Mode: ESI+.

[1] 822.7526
strong (>30%): 57.070 [C4H9+] 67.055 [C5H7+] 69.070 [C5H9+] 71.086 [C5H11+] 81.070 [C6H9+] 83.086 [C6H11+] 85.101 [C6H13+] 95.086 [C7H11+] 97.101 [C7H13+] 109.101 [C8H13+] 522.461 523.472 [C33H63O4+]
medium (5-30%): 55.055 [C4H7+] 82.073 96.089 107.086 [C8H11+] 121.101 [C9H13+] 123.117 [C9H15+] 521.456 [C33H61O4+] 524.475 549.487 [C35H65O4+] 577.518
-> [M+NH4]+ of TG 48:1, C51H96O6 (rule-based lipid annotation). Elutes at 7.1 min.

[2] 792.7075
strong (>30%): 57.070 [C4H9+] 67.055 [C5H7+] 69.070 [C5H9+] 71.086 [C5H11+] 81.070 [C6H9+] 83.086 [C6H11+] 85.101 [C6H13+] 95.086 [C7H11+] 109.101 [C8H13+] 495.441 [C31H59O4+]
medium (5-30%): 55.055 [C4H7+] 79.054 [C6H7+] 93.070 [C7H9+] 97.101 [C7H13+] 107.086 [C8H11+] 111.117 [C8H15+] 121.101 [C9H13+] 123.117 [C9H15+] 135.117 [C10H15+] 137.133 [C10H17+] 493.426 [C31H57O4+] 496.446
-> Tentative composition C49H94NO6+. Elutes at 7.1 min.

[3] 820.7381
strong (>30%): 57.070 [C4H9+] 67.055 [C5H7+] 69.070 [C5H9+] 71.086 [C5H11+] 81.070 [C6H9+] 83.086 [C6H11+] 85.101 [C6H13+] 95.086 [C7H11+] 109.101 [C8H13+] 521.457 [C33H61O4+]
medium (5-30%): 55.055 [C4H7+] 79.055 [C6H7+] 93.070 [C7H9+] 96.089 97.101 [C7H13+] 107.086 [C8H11+] 121.101 [C9H13+] 123.117 [C9H15+] 135.117 [C10H15+] 183.175 [C12H23O+] 522.461 523.472 [C33H63O4+]
-> Level 3: TG 48:2 | C51H94O6 | [M+NH4]+. Elutes at 7.1 min.

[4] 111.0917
strong (>30%): 111.092 [C6H11N2+ (precursor)]
medium (5-30%): 69.045 [C3H5N2+ (loss of C3H6)] 70.065 [C4H8N+ (loss of C2H3N)] 71.061 [C3H7N2+ (loss of C3H4)]
weak (<5%): 54.034 [C3H4N+ (loss of C3H7N)] 55.055 56.050 [C3H6N+ (loss of C3H5N)] 58.053 58.066 [C3H8N+ (loss of C3H3N)] 59.061 [C2H7N2+ (loss of C4H4)] 68.050 [C4H6N+ (loss of C2H5N)] 70.040 81.045 [C4H5N2+ (loss of C2H6)] 82.065 [C5H8N+ (loss of CH3N)] 83.061 [C4H7N2+ (loss of C2H4)] 84.081 85.076 [C4H9N2+ (loss of C2H2)] 93.045 94.065 [C6H8N+ (loss of NH3)] 95.060 [C5H7N2+ (loss of CH4)] 96.056 97.076 [C5H9N2+ (loss of CH2)]
-> Composition C6H11N2+; not identified further. Elutes at 7.1 min.

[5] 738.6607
strong (>30%): 57.070 [C4H9+] 67.055 [C5H7+] 71.086 [C5H11+] 81.070 [C6H9+] 83.086 [C6H11+] 85.101 [C6H13+] 95.086 [C7H11+] 109.101 [C8H13+] 219.065 439.379 [C27H51O4+]
medium (5-30%): 55.055 [C4H7+] 69.070 [C5H9+] 74.097 97.101 [C7H13+] 121.101 [C9H13+] 123.117 [C9H15+] 268.134 270.148 296.129 298.144 314.139 344.149
-> Composition C45H88NO6+; not identified further. Elutes at 7.1 min.

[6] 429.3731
strong (>30%): 165.091 [C10H13O2+]
medium (5-30%): 57.070 [C4H9+] 71.086 [C5H11+] 85.101 [C6H13+] 149.096 [C10H13O+] 163.112 [C11H15O+] 164.083 [C10H12O2+•] 166.094 177.091 [C11H13O2+] 191.107 [C12H15O2+] 205.122 [C13H17O2+] 429.373 [C29H49O2+ (precursor)]
weak (<5%): 69.070 81.070 83.086 95.086 [C7H11+] 109.101 137.096 175.112 [C12H15O+] 187.112 201.127 219.138 [C14H19O2+]
-> Composition C29H49O2+; not identified further. Elutes at 7.1 min.
Structure candidates, most likely first: Cc1c(C)c2c(c(C)c1O)C=CC(C)(CCCC(C)CCCC(C)CCCC(C)C)O2 as [M+H]+ 12% | Tocopherylquinone, CC1=C(C)C(=O)C(CCC(C)(O)CCCC(C)CCCC(C)CCCC(C)C)=C(C)C1=O as [M+H-H2O]+ 9% | Cc1c(C)c2c(c(C)c1O)CCC(C)(CCCC(C)CCCC(C)CCCC(C)(C)O)O2 as [M+H-H2O]+ 4% | 13-hydroxy-alpha-tocopherol, Cc1c(C)c2c(c(C)c1O)CCC(C)(CCCC(C)CCCC(C)CCCC(C)CO)O2 as [M+H-H2O]+ 3% | not listed 72%

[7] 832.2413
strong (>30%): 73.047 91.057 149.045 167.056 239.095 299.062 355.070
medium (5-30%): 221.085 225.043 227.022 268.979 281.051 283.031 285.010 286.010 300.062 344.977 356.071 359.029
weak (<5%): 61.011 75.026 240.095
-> Unassigned. Elutes at 7.1 min.

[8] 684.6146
strong (>30%): 57.070 [C4H9+] 67.055 [C5H7+] 71.086 [C5H11+] 81.070 [C6H9+] 83.086 [C6H11+] 85.101 [C6H13+] 95.086 [C7H11+] 109.101 [C8H13+] 215.070 219.066 233.081 261.076 263.091 279.087 307.082 317.139 325.093 381.155 391.212 439.378 [C27H51O4+] 467.410 [C29H55O4+]
medium (5-30%): 289.143
-> Lipid: TG 38:0 (C41H78O6, [M+NH4]+). Elutes at 7.2 min.

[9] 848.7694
strong (>30%): 57.070 [C4H9+] 67.055 [C5H7+] 69.070 [C5H9+] 71.086 [C5H11+] 81.070 [C6H9+] 83.086 [C6H11+] 95.086 [C7H11+] 97.101 [C7H13+] 109.101 [C8H13+]
medium (5-30%): 55.055 [C4H7+] 85.101 [C6H13+] 93.070 [C7H9+] 107.086 [C8H11+] 111.117 [C8H15+] 121.101 [C9H13+] 123.117 [C9H15+] 135.117 [C10H15+] 137.133 [C10H17+] 549.488 [C35H65O4+] 550.491 551.501 575.504 [C37H67O4+]
-> Tentative composition C53H102NO6+. Elutes at 7.2 min.

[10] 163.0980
strong (>30%): 54.034 [C3H4N+ (loss of C5H7N3)] 81.045 [C4H5N2+ (loss of C4H6N2)] 82.053 123.079 [C6H9N3+•]
medium (5-30%): 83.024 121.063 122.071 [C6H8N3+ (loss of C2H3N)] 124.083 124.087 [C6H10N3+ (loss of C2HN)] 140.082 163.098 [C8H11N4+ (precursor)]
weak (<5%): 55.038 83.056 83.061 95.061 97.076 98.071 107.060 121.076 124.051 136.087 148.087
-> Composition C8H11N4+; not identified further. Elutes at 7.2 min.

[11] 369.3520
strong (>30%): 81.070 [C6H9+] 83.086 [C6H11+] 95.086 [C7H11+] 109.101 [C8H13+] 135.117 [C10H15+] 147.117 [C11H15+] 149.133 [C11H17+] 161.133 [C12H17+] 175.148 [C13H19+ (loss of C14H26)] 369.352 [C27H45+ (precursor)]
medium (5-30%): 57.070 [C4H9+] 69.070 [C5H9+] 71.086 [C5H11+] 97.101 [C7H13+] 105.070 [C8H9+] 107.086 [C8H11+] 119.086 [C9H11+] 121.101 [C9H13+] 123.117 [C9H15+] 133.101 [C10H13+] 189.164 [C14H21+ (loss of C13H24)] 215.180 [C16H23+ (loss of C11H22)]
-> Composition C27H45+; not identified further. Elutes at 7.2 min.

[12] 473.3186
strong (>30%): 249.068 [C13H14O3P+] 305.130 [C17H22O3P+ (loss of C12H24)] 361.193 [C21H30O3P+ (loss of C8H16)]
medium (5-30%): 57.070 [C4H9+] 250.071 306.134 362.197 417.256 [C25H38O3P+ (loss of C4H8)]
weak (<5%): 67.082 85.976 88.992 91.893 97.020 151.116 160.946 209.036 231.747 254.823 274.936 287.827 377.727 418.259
-> C29H46O3P+; most likely C29H45O3P as [M+H]+. No structure assigned. Elutes at 7.2 min.
Structure candidates for C29H45O3P [M+H]+, most likely first: CC(C)(C)c1ccc(OP(C)(=O)Oc2ccc(C(C)(C)C)cc2C(C)(C)C)c(C(C)(C)C)c1 25% | bis(2,4-ditert-butylphenyl) methyl phosphite, COP(Oc1ccc(C(C)(C)C)cc1C(C)(C)C)Oc1ccc(C(C)(C)C)cc1C(C)(C)C 14% | Cc1cc(C(C)(C)C)c(OP(O)Oc2ccc(C(C)(C)C)cc2C(C)(C)C)c(C(C)(C)C)c1 11% | not listed 50%

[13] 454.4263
strong (>30%): 264.269 [C18H34N+ (loss of C10H22O3)]
medium (5-30%): 89.060 133.086 236.238 [C16H30N+] 252.269 [C17H34N+] 265.273 282.280 [C18H36NO+ (loss of C10H20O2)]
weak (<5%): 56.050 57.070 60.045 [C2H6NO+] 70.036 73.029 80.918 81.070 82.065 [C5H8N+] 95.086 125.964 156.830 198.883 207.920 253.273 385.924
-> [M+H]+ of Cer 28:1;O2, C28H55NO3 (rule-based lipid annotation). Elutes at 7.2 min.

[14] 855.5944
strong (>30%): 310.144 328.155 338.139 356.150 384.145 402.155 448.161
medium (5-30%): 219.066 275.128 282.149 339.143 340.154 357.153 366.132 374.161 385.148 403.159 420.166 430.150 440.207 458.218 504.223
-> No confident match or formula. Elutes at 7.3 min.

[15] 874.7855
strong (>30%): 57.070 [C4H9+] 67.055 [C5H7+] 69.070 [C5H9+] 71.086 [C5H11+] 81.070 [C6H9+] 83.086 [C6H11+] 95.086 [C7H11+] 109.101 [C8H13+]
medium (5-30%): 55.055 [C4H7+] 79.054 [C6H7+] 85.101 [C6H13+] 93.070 [C7H9+] 97.101 [C7H13+] 107.086 [C8H11+] 111.117 [C8H15+] 121.101 [C9H13+] 123.117 [C9H15+] 135.117 [C10H15+] 149.133 [C11H17+] 265.253 [C18H33O+] 575.504 [C37H67O4+] 577.519 [C37H69O4+]
-> Level 3: TG 52:3 | C55H100O6 | [M+NH4]+. Elutes at 7.3 min.

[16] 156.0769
strong (>30%): 69.045 [C3H5N2+ (loss of C3H5NO2)] 98.048 110.071 [C5H8N3+ (loss of CH2O2)] 113.107 114.092 139.074 [C6H9N3O+•]
medium (5-30%): 70.066 [C4H8N+ (loss of C2H2N2O2)] 72.081 [C4H10N+ (loss of C2N2O2)] 85.076 [C4H9N2+ (loss of C2HNO2)] 87.056 [C3H7N2O+ (loss of C3H3NO)] 87.092 96.081 97.076 [C5H9N2+ (loss of CHNO2)] 98.096 109.076 111.092 112.087 [C5H10N3+ (loss of CO2)] 114.066 [C4H8N3O+ (loss of C2H2O)] 114.103 138.066 [C6H8N3O+ (loss of H2O)] 138.103 140.077
-> C6H10N3O2+; most likely C6H9N3O2 as [M+H]+. No structure assigned. Elutes at 7.3 min.

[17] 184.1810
strong (>30%): 72.081 [C4H10N+ (loss of C6H12N2)] 113.107 [C6H13N2+ (loss of C4H9N)] 114.092 141.139 [C8H17N2+ (loss of C2H5N)]
medium (5-30%): 70.066 [C4H8N+ (loss of C6H14N2)] 96.081 [C6H10N+ (loss of C4H12N2)] 97.076 [C5H9N2+ (loss of C5H13N)] 98.097 [C6H12N+ (loss of C4H10N2)] 99.092 [C5H11N2+ (loss of C5H11N)] 100.112 [C6H14N+ (loss of C4H8N2)] 114.111 114.956 116.972 117.980 138.103 139.123 [C8H15N2+ (loss of C2H7N)] 143.959 161.970 184.181 [C10H22N3+ (precursor)]
weak (<5%): 112.100 125.107 [C7H13N2+ (loss of C3H9N)] 142.123
-> Composition C10H22N3+; not identified further. Elutes at 7.3 min.

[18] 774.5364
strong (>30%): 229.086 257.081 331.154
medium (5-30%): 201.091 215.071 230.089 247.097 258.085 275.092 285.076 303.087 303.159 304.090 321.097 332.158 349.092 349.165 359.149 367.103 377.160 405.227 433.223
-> Unassigned. Elutes at 7.3 min.

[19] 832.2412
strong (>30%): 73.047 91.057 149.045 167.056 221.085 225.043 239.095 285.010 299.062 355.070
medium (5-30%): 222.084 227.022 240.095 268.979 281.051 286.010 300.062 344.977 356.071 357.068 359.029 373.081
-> No annotation. Elutes at 7.3 min.

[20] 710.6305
strong (>30%): 57.070 [C4H9+] 67.055 [C5H7+] 71.086 [C5H11+] 81.070 [C6H9+] 83.086 [C6H11+] 85.101 [C6H13+] 95.086 [C7H11+] 109.101 [C8H13+] 411.347 [C25H47O4+]
medium (5-30%): 55.055 [C4H7+] 69.070 [C5H9+] 93.070 [C7H9+] 97.101 [C7H13+] 121.101 [C9H13+] 123.117 [C9H15+] 135.117 [C10H15+] 137.133 [C10H17+] 155.143 [C10H19O+] 183.175 [C12H23O+] 412.350 493.426 [C31H57O4+] 521.456 [C33H61O4+ (loss of C10H23NO2)]
-> triacylglycerol; TG 40:1; C43H80O6; [M+NH4]+. Elutes at 7.4 min.

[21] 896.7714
strong (>30%): 67.055 [C5H7+] 69.070 [C5H9+] 81.070 [C6H9+] 83.086 [C6H11+] 93.070 [C7H9+] 95.086 [C7H11+] 107.086 [C8H11+] 109.101 [C8H13+] 121.101 [C9H13+]
medium (5-30%): 79.055 [C6H7+] 91.054 [C7H7+] 97.101 [C7H13+] 105.070 [C8H9+] 119.086 [C9H11+] 123.117 [C9H15+] 133.101 [C10H13+] 135.117 [C10H15+] 149.133 [C11H17+] 161.133 [C12H17+] 163.148 [C12H19+] 263.237 [C18H31O+] 599.503 [C39H67O4+]
-> Tentative composition C57H102NO6+. Elutes at 7.4 min.

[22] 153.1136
strong (>30%): 111.067 [C4H7N4+ (loss of C3H6)] 112.051 112.087 [C5H10N3+ (loss of C2H3N)] 136.087 [C7H10N3+ (loss of NH3)] 153.114 [C7H13N4+ (precursor)]
medium (5-30%): 59.061 [C2H7N2+ (loss of C5H6N2)] 70.040 70.065 [C4H8N+ (loss of C3H5N3)] 71.061 [C3H7N2+ (loss of C4H6N2)] 72.045 85.040 85.076 [C4H9N2+ (loss of C3H4N2)] 95.061 [C5H7N2+ (loss of C2H6N2)] 108.045 109.076 [C6H9N2+ (loss of CH4N2)] 110.071 [C5H8N3+ (loss of C2H5N)] 111.079 111.092 [C6H11N2+ (loss of CH2N2)] 113.071 125.071 126.055 138.066
-> Composition C7H13N4+; not identified further. Elutes at 7.4 min.

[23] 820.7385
strong (>30%): 57.070 [C4H9+] 67.055 [C5H7+] 69.070 [C5H9+] 71.086 [C5H11+] 81.070 [C6H9+] 83.086 [C6H11+] 95.086 [C7H11+] 109.101 [C8H13+] 521.457 [C33H61O4+]
medium (5-30%): 55.055 [C4H7+] 79.054 [C6H7+] 85.101 [C6H13+] 93.070 [C7H9+] 97.101 [C7H13+] 111.117 [C8H15+] 121.101 [C9H13+] 123.117 [C9H15+] 135.117 [C10H15+] 149.133 [C11H17+] 183.175 [C12H23O+] 522.460 523.472 [C33H63O4+]
-> Lipid: TG 48:2 (C51H94O6, [M+NH4]+). Elutes at 7.4 min.

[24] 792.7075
strong (>30%): 57.070 [C4H9+] 67.055 [C5H7+] 69.070 [C5H9+] 71.086 [C5H11+] 81.070 [C6H9+] 83.086 [C6H11+] 85.101 [C6H13+] 95.086 [C7H11+] 109.101 [C8H13+] 495.442 [C31H59O4+]
medium (5-30%): 55.055 [C4H7+] 79.055 [C6H7+] 93.070 [C7H9+] 97.101 [C7H13+] 107.086 [C8H11+] 121.101 [C9H13+] 123.117 [C9H15+] 135.117 [C10H15+] 493.426 [C31H57O4+] 496.443 521.456 [C33H61O4+] 575.503 [C37H67O4+]
-> Tentative composition C49H94NO6+. Elutes at 7.5 min.

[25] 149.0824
strong (>30%): 67.030 [C3H3N2+ (loss of C4H6N2)]
medium (5-30%): 68.050 [C4H6N+ (loss of C3H3N3)] 108.068 [C6H8N2+•] 122.071 [C6H8N3+ (loss of HCN)] 149.082 [C7H9N4+ (precursor)]
weak (<5%): 68.033 68.037 80.050 85.040 107.061 [C6H7N2+ (loss of CH2N2)] 108.044 109.063 109.072 109.076 110.071 110.084 111.079 121.076 123.092 126.055 134.071 140.082
-> Composition C7H9N4+; not identified further. Elutes at 7.5 min.

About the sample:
Organism: Homo sapiens
Acquired on: Q Exactive
Sample metadata: material: human milk
Repository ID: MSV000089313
